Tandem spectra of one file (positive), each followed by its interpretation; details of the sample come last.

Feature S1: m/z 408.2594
strong (>30%): 165.127 [C11H17O+] 183.138 [C11H19O2+] 201.148 [C11H21O3+]
medium (5-30%): 81.071 [C6H9+] 123.117 [C9H15+] 137.132 [C10H17+] 147.117 [C11H15+]
weak (<5%): 83.086 105.070 121.101 177.055 229.134 408.261 [C19H38NO8+ (precursor)]
Likely formula C19H34O8 ([M+NH4]+, ion C19H38NO8+). Estimated probability 0.95. Eluted at 4.5 min.

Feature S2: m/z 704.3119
strong (>30%): 137.060 [C8H9O2+] 163.075 [C10H11O2+] 295.133 [C19H19O3+] 327.159 [C20H23O4+]
medium (5-30%): 133.065 [C9H9O+] 151.075 [C9H11O2+] 203.106 [C13H15O2+] 345.169 [C20H25O5+]
weak (<5%): 85.029 [C4H5O2+] 121.065 147.081 [C10H11O+] 149.060 177.091 181.086 189.090 [C12H13O2+] 221.118 263.107
Likely formula C32H46O16 ([M+NH4]+, ion C32H50NO16+). Estimated probability 0.99. Eluted at 3.6 min.
Structure candidates for C32H46O16 [M+NH4]+, most likely first: Secoisolariciresinol diglucoside, COc1cc(CC(COC2OC(CO)C(O)C(O)C2O)C(COC2OC(CO)C(O)C(O)C2O)Cc2ccc(O)c(OC)c2)ccc1O 30%; COc1cc(CC(C)(OC2OC(CO)C(O)C(O)C2O)C(C)(Cc2ccc(O)c(OC)c2)OC2OC(CO)C(O)C(O)C2O)ccc1O 5%; something else 65%

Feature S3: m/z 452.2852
strong (>30%): 161.132 [C12H17+] 201.164 [C15H21+] 219.174 [C15H23O+]
medium (5-30%): 85.029 [C4H5O2+] 145.050 [C6H9O4+] 145.101 [C11H13+] 159.117 [C12H15+] 179.143 [C12H19O+] 227.164 [C13H23O3+] 237.185 [C15H25O2+]
weak (<5%): 81.091 95.086 105.070 [C8H9+] 107.085 109.101 119.086 127.038 147.116 191.179 203.179 207.175 209.153
Likely formula C21H38O9 ([M+NH4]+, ion C21H42NO9+). Estimated probability 0.99. Eluted at 3.5 min.

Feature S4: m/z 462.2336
strong (>30%): 85.029 [C4H5O2+] 161.081 [C7H13O4+]
medium (5-30%): 59.050 [C3H7O+] 71.050 [C4H7O+] 77.060 83.050 [C5H7O+] 85.065 [C5H9O+] 87.045 [C4H7O2+] 99.044 [C5H7O2+] 101.060 [C5H9O2+] 111.044 [C6H7O2+] 117.055 [C5H9O3+] 129.055 [C6H9O3+] 143.070 [C7H11O3+] 145.049 [C6H9O4+] 178.107 [C7H16NO4+]
weak (<5%): 57.034 [C3H5O+] 113.060 [C6H9O2+] 115.075 127.039 [C6H7O3+] 160.097 [C7H14NO3+] 163.060 [C6H11O5+] 255.086 [C12H15O6+]
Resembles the [M+NH4]+ spectrum of 2-Phenylethyl D-rutinoside (CC1OC(OCC2OC(OCCc3ccccc3)C(O)C(O)C2O)C(O)C(O)C1O, m/z 448.2177); the precursor differs by +CH2. So [M+NH4]+ of C21H32O10. The link is tentative. Eluted at 4.4 min.

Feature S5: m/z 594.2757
strong (>30%): 85.029 [C4H5O2+] 115.039 [C5H7O3+] 161.081 [C7H13O4+]
medium (5-30%): 59.050 [C3H7O+] 69.034 [C4H5O+] 71.050 [C4H7O+] 77.060 [C3H9O2+] 83.050 [C5H7O+] 85.065 [C5H9O+] 87.044 [C4H7O2+] 97.029 [C5H5O2+] 99.044 [C5H7O2+] 111.044 [C6H7O2+] 113.060 [C6H9O2+] 117.055 [C5H9O3+] 129.055 [C6H9O3+] 133.050 [C5H9O4+] 143.070 [C7H11O3+] 145.049 [C6H9O4+] 150.076 [C5H12NO4+] 243.086 [C11H15O6+] 257.102 [C12H17O6+] 275.112 [C12H19O7+] 293.121
weak (<5%): 57.034 [C3H5O+] 101.060 [C5H9O2+] 127.039 [C6H7O3+] 131.071 153.054 [C8H9O3+] 161.044 178.107 [C7H16NO4+] 181.049 203.091 239.091 273.097 323.133
Likely formula C26H40O14 ([M+NH4]+, ion C26H44NO14+). Estimated probability 0.98. Eluted at 4.3 min.

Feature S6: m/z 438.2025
strong (>30%): 213.185 364.201 [C22H26N3O2+ loss of C2H2O3] 408.191 [C23H26N3O4+ loss of CH2O] 438.203 [C24H28N3O5+ (precursor)]
medium (5-30%): 177.164 [C13H21+] 184.073 [C9H12O4+•] 195.174 241.134 [C15H17N2O+] 375.236
weak (<5%): 52.054 59.945 99.081 113.140 121.101 241.176 364.156 372.036 375.728
Best ion formula, uncertain: C24H28N3O5+. Estimated probability 0.67. Eluted at 4.7 min.

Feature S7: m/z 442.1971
strong (>30%): 315.134 [C17H19N2O4+]
medium (5-30%): 254.117 [C16H16NO2+] 269.128 [C16H17N2O2+] 298.108 [C17H16NO4+] 369.180 414.202 [C22H28N3O5+ loss of CO]
weak (<5%): 72.081 119.073 252.102 368.196 [C21H26N3O3+ loss of C2H2O3] 379.164 397.174 425.170 442.198 [C23H28N3O6+ (precursor)]
Likely formula C23H27N3O6 ([M+H]+, ion C23H28N3O6+). Estimated probability 0.98. Eluted at 3.8 min.
Structure candidates for C23H27N3O6 [M+H]+, most likely first: CC(C)C1NC(=O)C(N)Cc2ccc(O)c(c2)Oc2ccc(cc2)CC(C(=O)O)NC1=O (in silico) 17%; something else 83%

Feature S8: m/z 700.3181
strong (>30%): 163.075 [C10H11O2+] 177.091 [C11H13O2+] 221.117 [C13H17O3+] 331.154 [C19H23O5+]
medium (5-30%): 85.029 [C4H5O2+] 137.060 [C8H9O2+] 151.075 [C9H11O2+] 161.081 [C7H13O4+] 189.091 [C12H13O2+] 195.101 [C11H15O3+] 287.128 [C17H19O4+] 311.127 [C19H19O4+] 313.141 343.153 [C20H23O5+]
weak (<5%): 59.050 99.044 [C5H7O2+] 129.055 131.049 161.061 175.075 178.108 186.992 281.117 282.310 285.116 299.125 547.301
Likely formula C33H46O15 ([M+NH4]+, ion C33H50NO15+). Likely class: 2-arylbenzofuran flavonoids. Estimated probability 0.93. Eluted at 4.6 min.

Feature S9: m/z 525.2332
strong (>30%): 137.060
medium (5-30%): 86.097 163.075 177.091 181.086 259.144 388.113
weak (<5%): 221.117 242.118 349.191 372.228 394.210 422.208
Unknown. Eluted at 4.5 min.

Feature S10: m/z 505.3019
strong (>30%): 84.081 [C5H10N+] 223.144 [C12H19N2O2+] 375.191 [C20H27N2O5+] 505.301 [C26H41N4O6+ (precursor)]
medium (5-30%): 129.102 [C6H13N2O+] 203.052 336.228 [C18H30N3O3+] 347.197 [C19H27N2O4+] 353.254 [C18H33N4O3+] 487.291 [C26H39N4O5+ loss of H2O] 488.275 [C26H38N3O6+ loss of NH3]
weak (<5%): 137.060 325.105 374.208 [C20H28N3O4+]
Best ion formula, uncertain: C26H41N4O6+. Estimated probability 0.76. Eluted at 3.6 min.

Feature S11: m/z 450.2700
strong (>30%): 175.112 [C12H15O+] 217.158 [C15H21O+] 235.169 [C15H23O2+]
medium (5-30%): 109.101 [C8H13+] 157.101 [C12H13+] 165.128 [C11H17O+] 175.149 [C13H19+] 177.128 [C12H17O+] 189.164 [C14H21+] 199.149 [C15H19+] 253.180 [C15H25O3+]
weak (<5%): 55.990 100.007 147.116 159.118 [C12H15+] 173.132 212.839 240.796 358.672
Likely formula C21H36O9 ([M+NH4]+, ion C21H40NO9+). Estimated probability 0.96. Eluted at 4.4 min.

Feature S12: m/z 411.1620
strong (>30%): 203.052 [C6H12NaO6+] 231.099 [C12H16NaO3+] 411.162 [C18H28NaO9+ (precursor)]
medium (5-30%): 213.088 [C12H14NaO2+]
weak (<5%): 347.133
Likely formula C18H28O9 ([M+Na]+, ion C18H28NaO9+). Estimated probability 0.95. Eluted at 4.2 min.
Structure candidates for C18H28O9 [M+Na]+, most likely first: beta-Glucopyranosyl-11-hydroxyjasmonic acid, CC(C=CCC1C(=O)CCC1CC(=O)O)OC1OC(CO)C(O)C(O)C1O 7%; CC=CC(CC1C(=O)CCC1CC(=O)O)OC1OC(CO)C(O)C(O)C1O 5%; something else 88%

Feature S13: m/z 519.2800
strong (>30%): 175.148 [C13H19+]
medium (5-30%): 71.050 [C4H7O+] 85.029 [C4H5O2+] 119.086 [C9H11+] 129.055 [C6H9O3+] 133.101 [C10H13+] 193.159 [C13H21O+] 211.169 [C13H23O2+]
weak (<5%): 81.070 95.086 135.117 147.065
Composition C25H43O11+; not identified further. Estimated probability 0.99. Eluted at 4.4 min.

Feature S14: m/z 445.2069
strong (>30%): 85.029 [C4H5O2+] 161.081 [C7H13O4+]
medium (5-30%): 59.050 [C3H7O+] 71.050 [C4H7O+] 77.060 [C3H9O2+] 83.050 [C5H7O+] 85.065 [C5H9O+] 87.045 [C4H7O2+] 99.044 [C5H7O2+] 101.060 [C5H9O2+] 111.044 [C6H7O2+] 127.039 [C6H7O3+] 129.055 [C6H9O3+] 143.070 [C7H11O3+] 145.049 [C6H9O4+]
weak (<5%): 57.034 [C3H5O+] 97.029 113.060 117.055 [C5H9O3+] 163.059
Likely formula C21H32O10 ([M+H]+, ion C21H33O10+). Likely class: Organooxygen compounds. Estimated probability 0.99. Eluted at 4.4 min.

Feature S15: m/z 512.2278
strong (>30%): 137.060 [C8H9O2+] 314.138 [C18H20NO4+] 512.227 [C28H34NO8+ (precursor)]
medium (5-30%): 161.060 [C10H9O2+] 163.075 [C10H11O2+] 164.071 [C9H10NO2+] 166.087 [C9H12NO2+] 175.075 [C11H11O2+] 187.075 [C12H11O2+] 285.112 [C17H17O4+] 286.143 [C17H20NO3+] 297.112 [C18H17O4+] 311.128 [C19H19O4+] 315.150 323.127 [C20H19O4+] 341.138 [C20H21O5+] 464.207 [C27H30NO6+ loss of CH4O2] 494.216 [C28H32NO7+ loss of H2O]
weak (<5%): 147.044 149.060 178.086 179.070 217.086 265.085 282.113 286.117 315.117 359.146
Composition C28H34NO8+; not identified further. Estimated probability 0.96. Eluted at 3.8 min.

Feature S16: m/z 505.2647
strong (>30%): 175.148 [C13H19+]
medium (5-30%): 87.045 [C4H7O2+] 97.029 [C5H5O2+] 115.039 [C5H7O3+] 119.086 [C9H11+] 133.050 [C5H9O4+] 133.101 [C10H13+] 193.159 [C13H21O+] 211.169 [C13H23O2+]
weak (<5%): 69.034 85.029 95.086 105.070 135.117
Composition C24H41O11+; not identified further. Estimated probability 0.98. Eluted at 4.3 min.

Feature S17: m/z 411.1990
strong (>30%): 411.201 [C19H32NaO8+ (precursor)]
medium (5-30%): 203.052 [C6H12NaO6+] 231.099 [C12H16NaO3+]
weak (<5%): 79.869 198.952 207.066 [C11H11O4+] 213.090 249.149 [C15H21O3+] 259.061 343.030 379.064 393.189 [C19H30NaO7+ loss of H2O]
Likely formula C19H32O8 ([M+Na]+, ion C19H32NaO8+). Estimated probability 0.94. Eluted at 4.2 min.

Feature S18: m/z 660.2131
strong (>30%): 319.081 [C16H15O7+]
medium (5-30%): 137.060 [C8H9O2+] 153.019 [C7H5O4+] 195.028 [C9H7O5+] 273.076 [C15H13O5+] 301.070 [C16H13O6+]
weak (<5%): 194.103 226.210 264.992 515.480 624.107
Likely formula C28H34O17 ([M+NH4]+, ion C28H38NO17+). Estimated probability 0.94. Eluted at 3.3 min.

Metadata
Source: Dioon edule
Acquired on: Orbitrap Fusion
Study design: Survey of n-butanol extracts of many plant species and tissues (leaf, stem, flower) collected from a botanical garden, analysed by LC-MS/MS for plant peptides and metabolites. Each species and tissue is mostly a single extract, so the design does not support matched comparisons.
Material: stem
Setting: botanical garden, adult live plants
Project: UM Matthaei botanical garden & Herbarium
